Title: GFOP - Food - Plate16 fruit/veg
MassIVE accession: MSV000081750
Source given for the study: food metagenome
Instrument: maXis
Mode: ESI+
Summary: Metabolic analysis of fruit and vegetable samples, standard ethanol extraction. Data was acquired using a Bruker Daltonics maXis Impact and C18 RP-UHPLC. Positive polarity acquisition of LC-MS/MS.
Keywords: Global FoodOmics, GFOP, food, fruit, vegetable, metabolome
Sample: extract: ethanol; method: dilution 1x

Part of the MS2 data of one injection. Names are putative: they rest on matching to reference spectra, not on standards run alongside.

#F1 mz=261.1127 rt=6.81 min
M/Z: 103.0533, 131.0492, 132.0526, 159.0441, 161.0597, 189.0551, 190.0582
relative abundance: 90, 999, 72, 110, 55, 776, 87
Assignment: Ion formula C15H17O4+; adduct and structure open. Likely class: Coumarins and derivatives. May be an in-source fragment.
Peak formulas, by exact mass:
m/z 189.0551 C11H9O3+ (C4H8O lost)
m/z 161.0597 C10H9O2+
m/z 159.0441 C10H7O2+
m/z 131.0492 C9H7O+
m/z 103.0533 C8H7+

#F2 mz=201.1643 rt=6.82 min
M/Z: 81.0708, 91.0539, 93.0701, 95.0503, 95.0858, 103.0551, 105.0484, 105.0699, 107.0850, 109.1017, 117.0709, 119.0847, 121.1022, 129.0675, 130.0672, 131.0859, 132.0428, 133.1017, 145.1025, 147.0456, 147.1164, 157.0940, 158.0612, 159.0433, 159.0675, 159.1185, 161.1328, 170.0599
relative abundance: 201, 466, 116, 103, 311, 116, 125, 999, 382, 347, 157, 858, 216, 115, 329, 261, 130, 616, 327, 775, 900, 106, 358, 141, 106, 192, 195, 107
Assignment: Ion formula C15H21+; adduct and structure open.
Peak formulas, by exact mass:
m/z 161.1328 C12H17+ (C3H4 lost)
m/z 147.1164 C11H15+ (C4H6 lost)
m/z 133.1017 C10H13+ (C5H8 lost)
m/z 131.0859 C10H11+ (C5H10 lost)
m/z 119.0847 C9H11+ (C6H10 lost)
m/z 109.1017 C8H13+ (C7H8 lost)
m/z 107.0850 C8H11+ (C7H10 lost)
m/z 105.0699 C8H9+ (C7H12 lost)
m/z 103.0551 C8H7+ (C7H14 lost)
m/z 95.0858 C7H11+
m/z 93.0701 C7H9+
m/z 91.0539 C7H7+
m/z 81.0708 C6H9+

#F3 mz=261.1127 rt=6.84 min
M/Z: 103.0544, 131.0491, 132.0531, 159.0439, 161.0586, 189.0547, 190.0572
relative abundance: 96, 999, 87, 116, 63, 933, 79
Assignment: Ion formula C15H17O4+; adduct and structure open. May be an in-source fragment.
Peak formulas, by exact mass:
m/z 189.0547 C11H9O3+ (C4H8O lost)
m/z 159.0439 C10H7O2+
m/z 131.0491 C9H7O+
m/z 103.0544 C8H7+

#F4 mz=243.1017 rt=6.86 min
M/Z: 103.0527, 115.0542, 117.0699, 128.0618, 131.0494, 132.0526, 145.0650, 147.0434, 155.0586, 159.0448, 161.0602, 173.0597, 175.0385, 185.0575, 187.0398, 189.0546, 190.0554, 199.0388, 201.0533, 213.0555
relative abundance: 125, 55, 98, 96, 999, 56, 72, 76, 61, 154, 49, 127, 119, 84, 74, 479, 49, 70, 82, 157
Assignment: Ion formula C15H15O3+; adduct and structure open. May be an in-source fragment.
Peak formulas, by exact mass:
m/z 213.0555 C13H9O3+ (C2H6 lost)
m/z 199.0388 C12H7O3+ (C3H8 lost)
m/z 189.0546 C11H9O3+ (C4H6 lost)
m/z 187.0398 C11H7O3+ (C4H8 lost)
m/z 175.0385 C10H7O3+ (C5H8 lost)
m/z 173.0597 C11H9O2+ (C4H6O lost)
m/z 161.0602 C10H9O2+ (C5H6O lost)
m/z 159.0448 C10H7O2+ (C5H8O lost)
m/z 147.0434 C9H7O2+ (C6H8O lost)
m/z 145.0650 C10H9O+ (C5H6O2 lost)
m/z 131.0494 C9H7O+
m/z 117.0699 C9H9+
m/z 115.0542 C9H7+

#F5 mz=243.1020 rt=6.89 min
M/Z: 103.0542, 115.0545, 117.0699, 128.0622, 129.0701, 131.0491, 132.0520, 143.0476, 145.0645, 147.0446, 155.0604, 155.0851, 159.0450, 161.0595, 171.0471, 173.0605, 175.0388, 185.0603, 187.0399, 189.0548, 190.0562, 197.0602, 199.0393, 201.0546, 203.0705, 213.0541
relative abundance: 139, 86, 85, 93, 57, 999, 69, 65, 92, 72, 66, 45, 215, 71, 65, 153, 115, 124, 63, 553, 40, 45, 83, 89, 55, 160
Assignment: Ion formula C15H15O3+; adduct and structure open.
Peak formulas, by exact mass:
m/z 213.0541 C13H9O3+ (C2H6 lost)
m/z 203.0705 C12H11O3+ (C3H4 lost)
m/z 201.0546 C12H9O3+ (C3H6 lost)
m/z 199.0393 C12H7O3+ (C3H8 lost)
m/z 197.0602 C13H9O2+ (C2H6O lost)
m/z 189.0548 C11H9O3+ (C4H6 lost)
m/z 185.0603 C12H9O2+ (C3H6O lost)
m/z 175.0388 C10H7O3+ (C5H8 lost)
m/z 173.0605 C11H9O2+ (C4H6O lost)
m/z 161.0595 C10H9O2+ (C5H6O lost)
m/z 159.0450 C10H7O2+ (C5H8O lost)
m/z 155.0851 C12H11+ (C3H4O3 lost)
m/z 147.0446 C9H7O2+ (C6H8O lost)
m/z 145.0645 C10H9O+ (C5H6O2 lost)
m/z 131.0491 C9H7O+
m/z 129.0701 C10H9+
m/z 117.0699 C9H9+
m/z 115.0545 C9H7+
m/z 103.0542 C8H7+

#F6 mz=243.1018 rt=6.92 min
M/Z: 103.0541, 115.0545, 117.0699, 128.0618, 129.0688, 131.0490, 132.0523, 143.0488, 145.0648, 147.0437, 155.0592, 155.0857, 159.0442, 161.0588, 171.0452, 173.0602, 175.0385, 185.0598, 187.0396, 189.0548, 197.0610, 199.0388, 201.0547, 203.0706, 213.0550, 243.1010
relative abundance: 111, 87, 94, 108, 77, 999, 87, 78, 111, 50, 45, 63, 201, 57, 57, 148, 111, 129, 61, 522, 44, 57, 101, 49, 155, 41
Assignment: Ion formula C15H15O3+; adduct and structure open.
Peak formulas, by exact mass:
m/z 243.1010 precursor
m/z 213.0550 C13H9O3+ (C2H6 lost)
m/z 203.0706 C12H11O3+ (C3H4 lost)
m/z 201.0547 C12H9O3+ (C3H6 lost)
m/z 199.0388 C12H7O3+ (C3H8 lost)
m/z 189.0548 C11H9O3+ (C4H6 lost)
m/z 187.0396 C11H7O3+ (C4H8 lost)
m/z 185.0598 C12H9O2+ (C3H6O lost)
m/z 175.0385 C10H7O3+ (C5H8 lost)
m/z 173.0602 C11H9O2+ (C4H6O lost)
m/z 161.0588 C10H9O2+ (C5H6O lost)
m/z 159.0442 C10H7O2+ (C5H8O lost)
m/z 155.0857 C12H11+ (C3H4O3 lost)
m/z 147.0437 C9H7O2+ (C6H8O lost)
m/z 145.0648 C10H9O+ (C5H6O2 lost)
m/z 143.0488 C10H7O+
m/z 131.0490 C9H7O+
m/z 128.0618 C10H8+•
m/z 117.0699 C9H9+
m/z 115.0545 C9H7+
m/z 103.0541 C8H7+

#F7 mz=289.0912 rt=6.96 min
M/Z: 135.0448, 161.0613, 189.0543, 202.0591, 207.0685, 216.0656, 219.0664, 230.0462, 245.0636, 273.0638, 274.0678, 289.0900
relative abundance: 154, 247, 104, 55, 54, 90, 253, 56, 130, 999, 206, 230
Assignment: No annotation.

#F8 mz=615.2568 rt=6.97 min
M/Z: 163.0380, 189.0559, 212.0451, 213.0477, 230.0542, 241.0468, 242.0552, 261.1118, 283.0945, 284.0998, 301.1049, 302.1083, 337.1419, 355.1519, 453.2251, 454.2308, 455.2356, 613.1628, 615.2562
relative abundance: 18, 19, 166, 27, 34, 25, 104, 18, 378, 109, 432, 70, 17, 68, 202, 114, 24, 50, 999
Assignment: Ion C34H40NaO9+, likely [M+Na]+ of C34H40O9; structure open.
Peak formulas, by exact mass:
m/z 615.2562 precursor
m/z 454.2308 C25H35NaO6+•
m/z 453.2251 C25H34NaO6+
m/z 355.1519 C19H24NaO5+
m/z 337.1419 C19H22NaO4+
m/z 301.1049 C15H18NaO5+
m/z 283.0945 C15H16NaO4+
m/z 261.1118 C15H17O4+
m/z 242.0552 C12H11NaO4+•
m/z 241.0468 C12H10NaO4+
m/z 212.0451 C11H9NaO3+•
m/z 163.0380 C9H7O3+

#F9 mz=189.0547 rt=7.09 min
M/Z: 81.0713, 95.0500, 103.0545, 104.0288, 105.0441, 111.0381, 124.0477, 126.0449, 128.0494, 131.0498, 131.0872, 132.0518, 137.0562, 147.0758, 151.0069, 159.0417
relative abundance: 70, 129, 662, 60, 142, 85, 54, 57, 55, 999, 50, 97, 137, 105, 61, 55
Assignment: Ion formula C11H9O3+; adduct and structure open. May be an in-source fragment.
Peak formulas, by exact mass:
m/z 131.0498 C9H7O+ (C2H2O2 lost)
m/z 103.0545 C8H7+ (C3H2O3 lost)

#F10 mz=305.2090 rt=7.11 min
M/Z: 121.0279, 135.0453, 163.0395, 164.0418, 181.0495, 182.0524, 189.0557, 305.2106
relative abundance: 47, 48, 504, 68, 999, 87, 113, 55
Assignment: Not annotated.

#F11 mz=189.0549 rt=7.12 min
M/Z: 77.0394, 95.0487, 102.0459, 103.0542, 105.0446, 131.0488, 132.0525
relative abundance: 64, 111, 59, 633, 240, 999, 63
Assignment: Ion formula C11H9O3+; adduct and structure open.
Possible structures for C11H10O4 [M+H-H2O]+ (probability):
8-(hydroxymethyl)-7-methoxy-2H-chromen-2-one, COc1ccc2ccc(=O)oc2c1CO, p=0.11
none of these, p=0.89
Peak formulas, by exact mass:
m/z 131.0488 C9H7O+ (C2H2O2 lost)
m/z 103.0542 C8H7+ (C3H2O3 lost)
m/z 77.0394 C6H5+

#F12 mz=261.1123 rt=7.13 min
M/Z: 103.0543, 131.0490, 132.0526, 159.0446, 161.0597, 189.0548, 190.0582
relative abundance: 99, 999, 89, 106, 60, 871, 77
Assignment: Ion formula C15H17O4+; adduct and structure open.
Peak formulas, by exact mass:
m/z 189.0548 C11H9O3+ (C4H8O lost)
m/z 161.0597 C10H9O2+
m/z 159.0446 C10H7O2+
m/z 131.0490 C9H7O+
m/z 103.0543 C8H7+

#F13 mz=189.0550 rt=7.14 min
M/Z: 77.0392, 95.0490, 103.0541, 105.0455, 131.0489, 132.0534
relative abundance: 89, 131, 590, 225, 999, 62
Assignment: Ion formula C11H9O3+; adduct and structure open.
Possible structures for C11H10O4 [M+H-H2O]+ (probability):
8-(hydroxymethyl)-7-methoxy-2H-chromen-2-one, COc1ccc2ccc(=O)oc2c1CO, p=0.11
none of these, p=0.89
Peak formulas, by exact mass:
m/z 131.0489 C9H7O+ (C2H2O2 lost)
m/z 103.0541 C8H7+ (C3H2O3 lost)
m/z 77.0392 C6H5+

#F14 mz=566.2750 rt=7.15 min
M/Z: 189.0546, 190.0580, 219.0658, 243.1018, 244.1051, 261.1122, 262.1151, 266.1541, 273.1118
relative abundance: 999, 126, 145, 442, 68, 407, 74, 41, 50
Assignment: Unknown.

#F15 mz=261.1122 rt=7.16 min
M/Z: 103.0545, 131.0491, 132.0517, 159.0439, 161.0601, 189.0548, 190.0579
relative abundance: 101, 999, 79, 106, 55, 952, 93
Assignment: Ion formula C15H17O4+; adduct and structure open.
Peak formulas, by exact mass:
m/z 189.0548 C11H9O3+ (C4H8O lost)
m/z 161.0601 C10H9O2+
m/z 159.0439 C10H7O2+
m/z 131.0491 C9H7O+
m/z 103.0545 C8H7+

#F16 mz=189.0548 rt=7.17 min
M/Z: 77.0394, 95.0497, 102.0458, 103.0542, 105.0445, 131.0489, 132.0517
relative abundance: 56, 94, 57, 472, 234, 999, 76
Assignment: Ion formula C11H9O3+; adduct and structure open. May be an in-source fragment.
Peak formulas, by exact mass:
m/z 131.0489 C9H7O+ (C2H2O2 lost)
m/z 103.0542 C8H7+ (C3H2O3 lost)
m/z 77.0394 C6H5+

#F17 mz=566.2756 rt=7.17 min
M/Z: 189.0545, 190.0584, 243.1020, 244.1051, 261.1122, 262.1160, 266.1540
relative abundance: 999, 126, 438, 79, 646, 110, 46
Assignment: No annotation.

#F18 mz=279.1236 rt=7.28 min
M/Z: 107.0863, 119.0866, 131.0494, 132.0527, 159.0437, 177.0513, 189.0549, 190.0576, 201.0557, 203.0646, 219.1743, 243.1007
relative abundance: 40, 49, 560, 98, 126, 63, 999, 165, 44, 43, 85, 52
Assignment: Meranzin, C15H18O5, [M+H]+, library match (level 2). SMILES COc1ccc2ccc(=O)oc2c1CC(O)C(C)(C)O A positional isomer or stereoisomer could give the same spectrum.
Peak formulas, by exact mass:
m/z 243.1007 C15H15O3+ (2 H2O lost)
m/z 189.0549 C11H9O3+ (*Cc1c(OC)ccc2ccc(=O)oc12)
m/z 159.0437 C10H7O2+
m/z 131.0494 C9H7O+

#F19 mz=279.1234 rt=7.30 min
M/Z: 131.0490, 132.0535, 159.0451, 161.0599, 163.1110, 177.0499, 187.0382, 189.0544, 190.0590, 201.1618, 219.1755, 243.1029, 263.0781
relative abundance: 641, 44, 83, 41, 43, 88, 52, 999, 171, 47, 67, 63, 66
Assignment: Best ion formula, uncertain: C15H19O5+. Another ion of the same compound would help confirm this.
Peak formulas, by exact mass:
m/z 189.0544 C11H9O3+ (C4H10O2 lost)
m/z 163.1110 C11H15O+
m/z 161.0599 C10H9O2+
m/z 131.0490 C9H7O+

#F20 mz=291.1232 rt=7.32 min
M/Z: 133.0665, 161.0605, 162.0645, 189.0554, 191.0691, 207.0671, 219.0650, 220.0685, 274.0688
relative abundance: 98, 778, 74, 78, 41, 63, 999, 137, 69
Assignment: Unassigned.

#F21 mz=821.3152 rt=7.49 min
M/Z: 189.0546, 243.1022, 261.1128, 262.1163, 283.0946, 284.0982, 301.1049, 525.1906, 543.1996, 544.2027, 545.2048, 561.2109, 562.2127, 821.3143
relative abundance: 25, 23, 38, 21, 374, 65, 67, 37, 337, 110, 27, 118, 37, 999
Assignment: No confident match or formula.

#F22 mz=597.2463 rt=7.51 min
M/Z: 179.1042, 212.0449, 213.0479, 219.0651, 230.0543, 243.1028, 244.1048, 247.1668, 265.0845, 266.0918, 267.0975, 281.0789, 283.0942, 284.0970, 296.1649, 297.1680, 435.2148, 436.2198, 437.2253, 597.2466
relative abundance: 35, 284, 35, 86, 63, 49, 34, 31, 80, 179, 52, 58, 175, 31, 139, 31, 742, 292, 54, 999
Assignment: Ion C34H38NaO8+, likely [M+Na]+ of C34H38O8; structure open. Likely class: Coumarins and derivatives.
Peak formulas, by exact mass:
m/z 597.2466 precursor
m/z 283.0942 C15H16NaO4+
m/z 281.0789 C15H14NaO4+
m/z 266.0918 C15H15NaO3+•
m/z 265.0845 C15H14NaO3+
m/z 247.1668 C14H24NaO2+
m/z 219.0651 C12H11O4+
m/z 212.0449 C11H9NaO3+•
m/z 179.1042 C9H16NaO2+
